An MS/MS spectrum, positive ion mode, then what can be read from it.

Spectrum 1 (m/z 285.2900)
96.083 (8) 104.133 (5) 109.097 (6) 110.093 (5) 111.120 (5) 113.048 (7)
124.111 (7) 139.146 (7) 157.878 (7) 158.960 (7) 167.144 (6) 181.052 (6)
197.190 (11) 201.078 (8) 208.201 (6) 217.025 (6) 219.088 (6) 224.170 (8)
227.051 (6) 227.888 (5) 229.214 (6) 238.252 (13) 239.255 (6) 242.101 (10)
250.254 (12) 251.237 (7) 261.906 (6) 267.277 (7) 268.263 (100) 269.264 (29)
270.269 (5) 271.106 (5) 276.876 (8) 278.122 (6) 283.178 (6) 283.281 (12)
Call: Composition C17H37N2O+; not identified further. Estimated probability 0.98. Elutes at 3.5 min.

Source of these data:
Study organism: Homo sapiens
Instrument: maXis
Preparation in this study: Samples extracted with ethyl acetate or methanol; analysed by LC-MS/MS on a maXis qTOF instrument.
Study design: Tandem MS dataset of lung samples from cystic fibrosis patients, extracted with ethyl acetate or methanol. The design compares the two extraction solvents across samples.
Extract: methanol
Clinical group: cystic fibrosis
Title: Lung cysticFibrosis tandemMS
Repository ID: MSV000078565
